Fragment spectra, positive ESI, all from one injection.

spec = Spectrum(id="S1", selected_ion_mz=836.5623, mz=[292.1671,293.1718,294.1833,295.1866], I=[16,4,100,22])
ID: Not annotated. Elutes at 14.9 min.

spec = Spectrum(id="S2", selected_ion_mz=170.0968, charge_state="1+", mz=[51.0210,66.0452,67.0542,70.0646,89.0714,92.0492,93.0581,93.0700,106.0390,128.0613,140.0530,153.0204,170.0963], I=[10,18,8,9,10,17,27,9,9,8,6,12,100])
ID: Ion formula C12H12N+; adduct and structure open. (p = 0.95). Elutes at 14.4 min.
Annotated peaks: 170.0963 C12H12N+ precursor; 128.0613 C10H8+•; 93.0700 C7H9+ (loss of C5H3N); 93.0581 C6H7N+•; 92.0492 C6H6N+ (loss of C6H6); 70.0646 C4H8N+ (loss of C8H4); 67.0542 C5H7+ (loss of C7H5N)

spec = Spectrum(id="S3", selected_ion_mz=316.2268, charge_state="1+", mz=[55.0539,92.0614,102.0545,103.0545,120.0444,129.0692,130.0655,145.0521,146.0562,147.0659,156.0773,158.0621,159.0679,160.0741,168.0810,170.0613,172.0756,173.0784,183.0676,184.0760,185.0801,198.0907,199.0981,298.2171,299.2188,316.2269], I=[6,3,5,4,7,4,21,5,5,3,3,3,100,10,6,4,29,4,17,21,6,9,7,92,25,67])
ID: Ion C20H30NO2+, likely [M+H]+ of C20H29NO2; structure open. Likely class: Quinolines and derivatives. (p = 0.96). Elutes at 14.3 min.
Annotated peaks: 316.2269 C20H30NO2+ precursor; 298.2171 C20H28NO+ (loss of H2O); 172.0756 C11H10NO+ (loss of C9H20O); 170.0613 C11H8NO+ (loss of C9H22O); 168.0810 C12H10N+ (loss of C8H20O2); 159.0679 C10H9NO+•; 130.0655 C9H8N+ (loss of C11H22O2); 129.0692 C10H9+ (loss of C10H21NO2); 120.0444 C7H6NO+ (loss of C13H24O); 102.0545 C4H8NO2+; 55.0539 C4H7+
Ranked candidates for C20H29NO2 [M+H]+: CCCCCCCCC(O)CCc1cc(=O)c2ccccc2[nH]1 (in silico): 4%; 1-oxido-2-undecyl-1H-quinolin-1-ium-4-one, CCCCCCCCCCCC1=CC(=O)c2ccccc2[NH+]1[O-]: 3%; CCCCCCCCCC(O)Cc1cc(=O)c2ccccc2[nH]1 (in silico): 3%; not listed: 90%

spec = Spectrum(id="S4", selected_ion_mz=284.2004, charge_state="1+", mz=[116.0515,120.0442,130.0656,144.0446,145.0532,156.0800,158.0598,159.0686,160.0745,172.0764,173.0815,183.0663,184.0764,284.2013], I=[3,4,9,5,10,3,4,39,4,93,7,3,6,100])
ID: Ion C19H26NO+, likely [M+H]+ of C19H25NO; structure open. Likely class: Quinolines and derivatives. (p = 0.96). Elutes at 14.6 min.
Annotated peaks: 284.2013 C19H26NO+ precursor; 184.0764 C12H10NO+ (loss of C7H16); 172.0764 C11H10NO+ (loss of C8H16); 159.0686 C10H9NO+•; 158.0598 C10H8NO+ (loss of C9H18); 145.0532 C9H7NO+•; 144.0446 C9H6NO+ (loss of C10H20); 130.0656 C9H8N+ (loss of C10H18O); 120.0442 C7H6NO+ (loss of C12H20)
Ranked candidates for C19H25NO [M+H]+: CCCCCCCCC=Cc1cc(=O)c2ccccc2[nH]1 (in silico): 13%; not listed: 87%

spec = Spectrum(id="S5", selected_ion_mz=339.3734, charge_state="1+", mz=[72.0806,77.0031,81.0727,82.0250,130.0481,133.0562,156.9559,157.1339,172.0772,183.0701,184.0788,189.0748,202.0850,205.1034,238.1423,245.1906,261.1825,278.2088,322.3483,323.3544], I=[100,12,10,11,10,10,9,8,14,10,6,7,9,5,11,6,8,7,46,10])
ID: Ion formula C22H47N2+; adduct and structure open. (p = 0.91). Elutes at 13.9 min.
Annotated peaks: 322.3483 C22H44N+ (loss of NH3); 72.0806 C4H10N+
Ranked candidates for C22H46N2 [M+H]+: N'-[(Z)-octadec-9-enyl]butane-1,4-diamine, CCCCCCCCC=CCCCCCCCCNCCCCN: 28%; not listed: 72%

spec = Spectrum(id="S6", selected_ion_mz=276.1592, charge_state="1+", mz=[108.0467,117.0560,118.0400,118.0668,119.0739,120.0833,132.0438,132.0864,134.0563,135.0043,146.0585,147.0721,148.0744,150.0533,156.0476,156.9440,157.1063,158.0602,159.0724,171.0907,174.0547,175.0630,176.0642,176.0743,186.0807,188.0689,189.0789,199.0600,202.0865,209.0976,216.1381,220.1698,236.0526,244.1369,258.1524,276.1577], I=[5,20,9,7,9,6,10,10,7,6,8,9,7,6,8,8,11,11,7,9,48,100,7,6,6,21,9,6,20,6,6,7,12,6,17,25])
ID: Ion C16H22NO3+, likely [M+H]+ of C16H21NO3; structure open. (p = 0.93). Elutes at 14.6 min.
Annotated peaks: 276.1577 C16H22NO3+ precursor; 220.1698 C14H22NO+ (loss of C2O2); 216.1381 C14H18NO+ (loss of C2H4O2); 202.0865 C12H12NO2+ (loss of C4H10O); 175.0630 C10H9NO2+•; 174.0547 C10H8NO2+ (loss of C6H14O); 158.0602 C10H8NO+ (loss of C6H14O2); 132.0438 C8H6NO+ (loss of C8H16O2)
Ranked candidates for C16H21NO3 [M+H]+: 3-hydroxy-2-(7-hydroxyheptyl)-1H-quinolin-4-one, OCCCCCCCc1nc2ccccc2c(O)c1O (in silico): 8%; CCCC(O)CCCc1nc2ccccc2c(O)c1O (in silico): 6%; not listed: 86%

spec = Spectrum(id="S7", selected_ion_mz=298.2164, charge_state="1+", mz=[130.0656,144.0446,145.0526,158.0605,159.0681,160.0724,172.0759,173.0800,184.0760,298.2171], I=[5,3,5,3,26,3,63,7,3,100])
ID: Ion formula C20H28NO+; adduct and structure open. Likely class: Quinolines and derivatives. (p = 1.00). Elutes at 15.5 min.
Annotated peaks: 298.2171 C20H28NO+ precursor; 184.0760 C12H10NO+ (loss of C8H18); 172.0759 C11H10NO+ (loss of C9H18); 159.0681 C10H9NO+•; 158.0605 C10H8NO+ (loss of C10H20); 144.0446 C9H6NO+ (loss of C11H22); 130.0656 C9H8N+ (loss of C11H20O)

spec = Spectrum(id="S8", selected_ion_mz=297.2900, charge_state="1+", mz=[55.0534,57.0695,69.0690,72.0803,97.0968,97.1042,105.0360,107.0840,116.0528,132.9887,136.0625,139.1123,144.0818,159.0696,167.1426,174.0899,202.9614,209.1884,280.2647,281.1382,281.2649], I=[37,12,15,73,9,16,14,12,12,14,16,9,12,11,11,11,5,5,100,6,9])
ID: Ion C18H37N2O+, likely [M+H]+ of C18H36N2O; structure open. (p = 0.90). Elutes at 13.8 min.
Annotated peaks: 280.2647 C18H34NO+ (loss of NH3); 167.1426 C11H19O+ (loss of C7H18N2); 139.1123 C9H15O+ (loss of C9H22N2); 72.0803 C4H10N+; 69.0690 C5H9+; 57.0695 C4H9+; 55.0534 C4H7+

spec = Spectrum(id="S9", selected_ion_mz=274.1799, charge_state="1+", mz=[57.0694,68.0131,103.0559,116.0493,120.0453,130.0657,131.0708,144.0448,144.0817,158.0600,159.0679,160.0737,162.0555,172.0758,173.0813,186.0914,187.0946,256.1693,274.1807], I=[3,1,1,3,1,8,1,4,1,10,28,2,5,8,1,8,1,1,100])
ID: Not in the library, but it fragments like 2-Nonylquinolin-4(1h)-One (CCCCCCCCCc1cc(=O)c2ccccc2[nH]1) offset by +1.9793 = +O -CH2. (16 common, 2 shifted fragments) Formula C17H23NO2, [M+H]+. The scaffold is a hypothesis. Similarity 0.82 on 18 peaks. Elutes at 14.0 min.
Annotated peaks: 274.1807 C17H24NO2+ precursor; 186.0914 C12H12NO+ (loss of C5H12O); 172.0758 C11H10NO+ (loss of C6H14O); 162.0555 C9H8NO2+ (loss of C8H16); 159.0679 C10H9NO+•; 158.0600 C10H8NO+ (loss of C7H16O); 144.0817 C10H10N+ (loss of C7H14O2); 144.0448 C9H6NO+ (loss of C8H18O); 130.0657 C9H8N+ (loss of C8H16O2); 120.0453 C7H6NO+ (loss of C10H18O); 116.0493 C8H6N+ (loss of C9H18O2); 68.0131 C3H2NO+

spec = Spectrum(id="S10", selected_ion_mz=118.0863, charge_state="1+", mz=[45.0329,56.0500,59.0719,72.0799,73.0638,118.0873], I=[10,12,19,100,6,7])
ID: Ion formula C5H12NO2+; adduct and structure open. Likely class: Carboxylic acids and derivatives. (p = 1.00). Elutes at 13.2 min.
Annotated peaks: 118.0873 C5H12NO2+ precursor; 72.0799 C4H10N+ (loss of CH2O2); 56.0500 C3H6N+ (loss of C2H6O2); 45.0329 C2H5O+ (loss of C3H7NO)

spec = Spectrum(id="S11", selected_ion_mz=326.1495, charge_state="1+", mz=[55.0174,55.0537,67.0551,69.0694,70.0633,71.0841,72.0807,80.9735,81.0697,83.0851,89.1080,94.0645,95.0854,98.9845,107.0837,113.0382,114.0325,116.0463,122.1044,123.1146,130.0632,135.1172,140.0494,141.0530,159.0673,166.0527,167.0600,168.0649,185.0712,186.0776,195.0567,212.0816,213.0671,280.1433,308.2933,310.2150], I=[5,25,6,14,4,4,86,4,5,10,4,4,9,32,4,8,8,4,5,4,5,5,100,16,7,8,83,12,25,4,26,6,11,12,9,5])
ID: Ion C18H20N3O3+, likely [M+H]+ of C18H19N3O3; structure open. (p = 0.92). Elutes at 14.3 min.
Annotated peaks: 213.0671 C12H9N2O2+ (loss of C6H11NO); 212.0816 C12H10N3O+ (loss of C6H10O2); 185.0712 C11H9N2O+ (loss of C7H11NO2); 167.0600 C11H7N2+ (loss of C7H13NO3); 140.0494 C10H6N+ (loss of C8H14N2O3); 135.1172 C10H15+ (loss of C8H5N3O3); 116.0463 C3H6N3O2+; 113.0382 C9H5+; 95.0854 C7H11+; 89.1080 C4H13N2+; 83.0851 C6H11+; 81.0697 C6H9+; 72.0807 C4H10N+; 69.0694 C5H9+; 67.0551 C5H7+; 55.0537 C4H7+; 55.0174 C3H3O+

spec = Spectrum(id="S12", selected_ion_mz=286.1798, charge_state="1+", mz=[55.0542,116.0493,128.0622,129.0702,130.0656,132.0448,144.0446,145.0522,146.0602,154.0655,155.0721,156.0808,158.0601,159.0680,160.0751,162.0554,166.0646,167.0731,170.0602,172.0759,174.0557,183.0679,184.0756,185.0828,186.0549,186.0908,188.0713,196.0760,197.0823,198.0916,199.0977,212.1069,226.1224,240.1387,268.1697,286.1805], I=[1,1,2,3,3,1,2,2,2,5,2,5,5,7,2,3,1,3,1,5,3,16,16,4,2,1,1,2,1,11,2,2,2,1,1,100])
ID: C18H23NO2, [M+H]+: CCCCCC=CCc1c(C)c(O)c2ccccc2[n+]1[O-] or an isomer (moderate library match). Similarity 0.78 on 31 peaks. Elutes at 14.3 min.
Annotated peaks: 286.1805 C18H24NO2+ precursor; 268.1697 C18H22NO+ (loss of H2O); 240.1387 C16H18NO+ (loss of C2H6O); 226.1224 C15H16NO+ (loss of C3H8O); 212.1069 C14H14NO+ (loss of C4H10O); 198.0916 C13H12NO+ (loss of C5H12O); 188.0713 C11H10NO2+ (loss of C7H14); 186.0908 C12H12NO+ (loss of C6H12O); 186.0549 C11H8NO2+ (loss of C7H16); 185.0828 C12H11NO+•; 184.0756 C12H10NO+ (loss of C6H14O); 183.0679 C12H9NO+•; 174.0557 C10H8NO2+ (loss of C8H16); 172.0759 C11H10NO+ (loss of C7H14O); 162.0554 C9H8NO2+ (loss of C9H16); 160.0751 C10H10NO+ (loss of C8H14O); 159.0680 C10H9NO+•; 158.0601 C10H8NO+ (loss of C8H16O); 156.0808 C11H10N+ (loss of C7H14O2); 146.0602 C9H8NO+ (loss of C9H16O); 145.0522 C9H7NO+•; 144.0446 C9H6NO+ (loss of C9H18O); 132.0448 C8H6NO+ (loss of C10H18O); 130.0656 C9H8N+ (loss of C9H16O2); 116.0493 C8H6N+ (loss of C10H18O2)

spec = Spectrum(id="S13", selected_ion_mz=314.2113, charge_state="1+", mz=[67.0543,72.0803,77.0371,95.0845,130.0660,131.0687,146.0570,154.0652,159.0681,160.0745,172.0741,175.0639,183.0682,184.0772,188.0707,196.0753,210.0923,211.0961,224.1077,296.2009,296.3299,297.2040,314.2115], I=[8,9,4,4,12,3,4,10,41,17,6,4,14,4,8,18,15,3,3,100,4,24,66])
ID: Ion C20H28NO2+, likely [M+H]+ of C20H27NO2; structure open. Likely class: Quinolines and derivatives. (p = 0.94). Elutes at 13.7 min.
Annotated peaks: 314.2115 C20H28NO2+ precursor; 296.2009 C20H26NO+ (loss of H2O); 188.0707 C11H10NO2+ (loss of C9H18); 183.0682 C12H9NO+•; 159.0681 C10H9NO+•; 154.0652 C11H8N+ (loss of C9H20O2); 130.0660 C9H8N+ (loss of C11H20O2); 72.0803 C4H10N+; 67.0543 C5H7+

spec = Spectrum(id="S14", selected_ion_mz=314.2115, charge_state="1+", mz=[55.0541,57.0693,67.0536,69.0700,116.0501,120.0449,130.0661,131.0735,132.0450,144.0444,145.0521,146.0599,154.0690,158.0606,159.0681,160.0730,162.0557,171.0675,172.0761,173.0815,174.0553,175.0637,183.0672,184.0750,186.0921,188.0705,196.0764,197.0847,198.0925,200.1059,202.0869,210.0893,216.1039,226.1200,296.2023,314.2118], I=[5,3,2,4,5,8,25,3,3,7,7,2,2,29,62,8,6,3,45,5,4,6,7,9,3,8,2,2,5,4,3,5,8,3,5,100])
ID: Ion formula C20H28NO2+; adduct and structure open. Likely class: Quinolines and derivatives. (p = 1.00). Elutes at 15.5 min.
Annotated peaks: 314.2118 C20H28NO2+ precursor; 296.2023 C20H26NO+ (loss of H2O); 202.0869 C12H12NO2+ (loss of C8H16); 198.0925 C13H12NO+ (loss of C7H16O); 188.0705 C11H10NO2+ (loss of C9H18); 186.0921 C12H12NO+ (loss of C8H16O); 184.0750 C12H10NO+ (loss of C8H18O); 183.0672 C12H9NO+•; 175.0637 C10H9NO2+•; 174.0553 C10H8NO2+ (loss of C10H20); 172.0761 C11H10NO+ (loss of C9H18O); 162.0557 C9H8NO2+ (loss of C11H20); 159.0681 C10H9NO+•; 158.0606 C10H8NO+ (loss of C10H20O); 145.0521 C9H7NO+•; 144.0444 C9H6NO+ (loss of C11H22O); 132.0450 C8H6NO+ (loss of C12H22O); 130.0661 C9H8N+ (loss of C11H20O2); 120.0449 C7H6NO+ (loss of C13H22O); 116.0501 C8H6N+ (loss of C12H22O2); 69.0700 C5H9+; 57.0693 C4H9+; 55.0541 C4H7+

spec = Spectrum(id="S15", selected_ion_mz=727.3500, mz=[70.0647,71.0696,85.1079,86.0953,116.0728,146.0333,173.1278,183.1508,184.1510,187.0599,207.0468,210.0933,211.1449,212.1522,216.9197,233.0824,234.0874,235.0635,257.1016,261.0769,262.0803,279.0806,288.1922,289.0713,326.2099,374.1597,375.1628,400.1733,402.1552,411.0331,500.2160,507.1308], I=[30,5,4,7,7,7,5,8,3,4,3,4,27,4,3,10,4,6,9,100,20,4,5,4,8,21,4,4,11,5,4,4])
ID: No annotation. Elutes at 13.8 min.

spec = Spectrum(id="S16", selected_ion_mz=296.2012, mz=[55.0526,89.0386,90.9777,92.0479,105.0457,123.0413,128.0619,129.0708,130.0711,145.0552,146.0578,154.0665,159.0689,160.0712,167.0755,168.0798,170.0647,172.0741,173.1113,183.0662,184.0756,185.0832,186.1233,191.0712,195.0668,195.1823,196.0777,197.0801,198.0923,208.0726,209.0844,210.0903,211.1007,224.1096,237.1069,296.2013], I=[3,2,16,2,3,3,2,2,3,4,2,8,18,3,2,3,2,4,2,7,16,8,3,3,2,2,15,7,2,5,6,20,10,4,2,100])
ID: No annotation. Elutes at 15.0 min.

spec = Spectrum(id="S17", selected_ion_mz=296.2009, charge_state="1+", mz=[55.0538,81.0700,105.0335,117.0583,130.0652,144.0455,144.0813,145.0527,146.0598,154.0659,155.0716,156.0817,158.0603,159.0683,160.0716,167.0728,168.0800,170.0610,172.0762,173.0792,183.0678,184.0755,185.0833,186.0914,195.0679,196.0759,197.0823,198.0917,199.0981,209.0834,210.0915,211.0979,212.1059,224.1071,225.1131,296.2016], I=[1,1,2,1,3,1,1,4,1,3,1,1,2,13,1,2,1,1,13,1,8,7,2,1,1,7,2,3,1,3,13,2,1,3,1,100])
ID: The ion is best explained as C20H26NO+. Elutes at 15.7 min.
Annotated peaks: 296.2016 C20H26NO+ precursor; 224.1071 C15H14NO+ (loss of C5H12); 210.0915 C14H12NO+ (loss of C6H14); 198.0917 C13H12NO+ (loss of C7H14); 196.0759 C13H10NO+ (loss of C7H16); 186.0914 C12H12NO+ (loss of C8H14); 185.0833 C12H11NO+•; 184.0755 C12H10NO+ (loss of C8H16); 183.0678 C12H9NO+•; 172.0762 C11H10NO+ (loss of C9H16); 170.0610 C11H8NO+ (loss of C9H18); 167.0728 C12H9N+•; 159.0683 C10H9NO+•; 158.0603 C10H8NO+ (loss of C10H18); 156.0817 C11H10N+ (loss of C9H16O); 154.0659 C11H8N+ (loss of C9H18O); 146.0598 C9H8NO+ (loss of C11H18); 145.0527 C9H7NO+•; 144.0813 C10H10N+ (loss of C10H16O); 144.0455 C9H6NO+ (loss of C11H20); 130.0652 C9H8N+ (loss of C11H18O); 105.0335 C7H5O+ (loss of C13H21N); 81.0700 C6H9+; 55.0538 C4H7+

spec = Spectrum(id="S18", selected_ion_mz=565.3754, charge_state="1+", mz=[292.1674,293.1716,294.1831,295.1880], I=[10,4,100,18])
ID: Ion formula C36H50N2NaO2+; adduct and structure open. (p = 0.98). Elutes at 14.8 min.
Annotated peaks: 294.1831 C18H25NNaO+; 292.1674 C18H23NNaO+

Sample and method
Organism: Pseudomonas aeruginosa
Acquired on: timsTOF Pro
Study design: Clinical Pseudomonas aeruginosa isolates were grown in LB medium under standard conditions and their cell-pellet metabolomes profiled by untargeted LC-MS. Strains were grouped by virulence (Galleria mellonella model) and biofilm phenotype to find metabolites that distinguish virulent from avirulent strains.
Extract: methanol
Material: bacterial cell pellet
Strain: isolate MHH17704
Medium: LB medium
Time: grown to OD600 about 2
Method: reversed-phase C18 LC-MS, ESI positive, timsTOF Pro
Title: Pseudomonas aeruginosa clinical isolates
